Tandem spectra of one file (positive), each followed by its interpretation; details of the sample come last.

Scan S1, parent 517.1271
109.101 0.03
117.035 0.06 C8H5O+
135.046 0.22
136.050 0.03
145.029 0.15 C9H5O2+
163.041 1.00 C9H7O3+
164.042 0.04
181.052 0.04
337.098 0.04
Which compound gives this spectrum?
Isochlorogenic acid A, O=C(C=Cc1ccc(O)c(O)c1)OC1CC(O)(C(=O)O)CC(OC(=O)C=Cc2ccc(O)c(O)c2)C1O or a close isomer (C25H24O12, [M+H]+). Retention time: 131 s.
Possible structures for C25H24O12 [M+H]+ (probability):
  Isochlorogenic acid A, O=C(C=Cc1ccc(O)c(O)c1)OC1CC(O)(C(=O)O)CC(OC(=O)C=Cc2ccc(O)c(O)c2)C1O, p=41%
  3,4-di-O-caffeoylquinic acid, O=C(C=Cc1ccc(O)c(O)c1)OC1CC(O)(C(=O)O)CC(O)C1OC(=O)C=Cc1ccc(O)c(O)c1, p=17%
  Cynarin, O=C(C=Cc1ccc(O)c(O)c1)OC1CC(OC(=O)C=Cc2ccc(O)c(O)c2)(C(=O)O)CC(O)C1O, p=13%
  1,4-Dicaffeoylquinic acid, O=C(C=Cc1ccc(O)c(O)c1)OC1C(O)CC(OC(=O)C=Cc2ccc(O)c(O)c2)(C(=O)O)CC1O, p=6%
  something else, p=23%

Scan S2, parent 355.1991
134.095 0.03
144.081 1.00 C10H10N+
145.089 0.04
156.079 0.04
212.129 0.11 C11H18NO3+
224.130 0.05 C12H18NO3+
355.200 0.50 precursor
Which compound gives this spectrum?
Composition C21H27N2O3+; not identified further. Retention time: 132 s.

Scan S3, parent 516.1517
89.038 0.05 C7H5+
107.050 0.04
135.045 0.26 C8H7O2+
145.030 0.13 C9H5O2+
163.040 1.00 C9H7O3+
164.044 0.07
243.069 0.03
336.122 0.04 C20H18NO4+
516.158 0.12
What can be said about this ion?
Composition C25H26NO11+; not identified further. Retention time: 148 s.

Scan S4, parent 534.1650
89.037 0.07
96.083 0.05
117.014 0.04
117.034 0.09 C8H5O+
119.051 0.05 C8H7O+
127.110 0.05 C8H15O+
129.054 0.03
131.088 0.03
135.044 0.30 C8H7O2+
145.029 0.16 C9H5O2+
146.036 0.04
163.040 1.00 C9H7O3+
164.040 0.11
173.014 0.05
262.108 0.06 C14H16NO4+
325.145 0.07 C20H21O4+
336.108 0.06 C16H18NO7+
353.120 0.05
376.106 0.03
396.181 0.03
397.056 0.04
422.153 0.04
454.218 0.04
456.193 0.04
515.155 0.03
534.164 0.05 precursor
Annotation?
Composition C25H28NO12+; not identified further. Retention time: 153 s.
Possible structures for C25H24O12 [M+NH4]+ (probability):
  O=C(C=Cc1ccc(O)c(O)c1)OC1CC(O)(C(=O)O)CC(O)C1OC(=O)C=Cc1cc(O)cc(O)c1, p=10%
  Isochlorogenic acid A, O=C(C=Cc1ccc(O)c(O)c1)OC1CC(O)(C(=O)O)CC(OC(=O)C=Cc2ccc(O)c(O)c2)C1O, p=8%
  Cynarin, O=C(C=Cc1ccc(O)c(O)c1)OC1CC(OC(=O)C=Cc2ccc(O)c(O)c2)(C(=O)O)CC(O)C1O, p=5%
  3,4-di-O-caffeoylquinic acid, O=C(C=Cc1ccc(O)c(O)c1)OC1CC(O)(C(=O)O)CC(O)C1OC(=O)C=Cc1ccc(O)c(O)c1, p=4%
  O=COC1(O)CC(OC(=O)C=Cc2ccc(O)c(O)c2)C(O)C(OC(=O)C=Cc2ccc(O)c(O)c2)C1, p=4%
  something else, p=69%

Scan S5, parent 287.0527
79.021 0.05
90.057 0.04
104.007 0.04
110.978 0.04
125.000 0.06
128.042 0.05
128.058 0.07
129.069 0.08
129.991 0.11
138.998 0.25
139.055 0.05 C11H7+
141.982 0.05
148.000 0.04
152.036 0.05
157.065 0.30 C11H9O+
168.999 0.15
173.017 0.06
178.010 0.05
183.088 0.06
184.053 0.06
185.061 0.28 C12H9O2+
189.058 0.05
213.053 0.06 C13H9O3+ (loss of C2H2O3)
218.043 0.06
227.051 0.19
254.985 0.06
269.045 1.00 C15H9O5+ (loss of H2O)
270.047 0.12
What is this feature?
Composition C15H11O6+; not identified further. Retention time: 172 s.

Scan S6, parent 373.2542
79.025 0.04
79.056 0.11 C6H7+
81.070 0.18 C6H9+
83.051 0.03
85.065 0.07 C5H9O+
85.093 0.03
91.057 0.06
92.056 0.04
99.045 0.04
105.044 0.04
105.071 0.42 C8H9+
106.079 0.04
107.086 0.33 C8H11+
108.092 0.09
108.996 0.04
109.066 0.07 C7H9O+
109.101 1.00 C8H13+
110.106 0.09
119.058 0.03
123.079 0.09 C8H11O+
123.117 0.05 C9H15+
127.112 0.49 C8H15O+
133.102 0.46 C10H13+
151.113 0.38 C10H15O+
163.044 0.04
169.123 0.17 C10H17O2+
187.135 0.08 C10H19O3+
326.046 0.04
Which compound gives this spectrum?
Composition C20H37O6+; not identified further. Retention time: 198 s.
Possible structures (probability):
  verbalactone, CCCCCC1CC(O)CC(=O)OC(CCCCC)CC(O)CC(=O)O1 as [M+H]+, p=9%
  4-Hydroxy-10-methyl-2-oxecanone, CC1CCCCCC(O)CC(=O)O1 as [2M+H]+, p=4%
  4-hydroxy-6-(3-methylbutyl)oxan-2-one, CC(C)CCC1CC(O)CC(=O)O1 as [2M+H]+, p=4%
  4-hydroxy-6-pentyloxan-2-one, CCCCCC1CC(O)CC(=O)O1 as [2M+H]+, p=3%
  something else, p=80%

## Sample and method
MS platform: Maxis II HD Bruker q-TOF
Preparation in this study: Pooled pure compounds per plate column, analysed by LC-ESI-MS/MS on a Maxis II HD Bruker q-TOF in positive mode with one LC method.
Study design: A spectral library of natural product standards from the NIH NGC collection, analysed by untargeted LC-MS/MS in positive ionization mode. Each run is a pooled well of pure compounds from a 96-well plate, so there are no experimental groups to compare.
Sample: run type: standard; material: 2-(4,5-dihydroxy-2-methylphenyl)-4-hydroxy-6-methoxybenzoic acid
Data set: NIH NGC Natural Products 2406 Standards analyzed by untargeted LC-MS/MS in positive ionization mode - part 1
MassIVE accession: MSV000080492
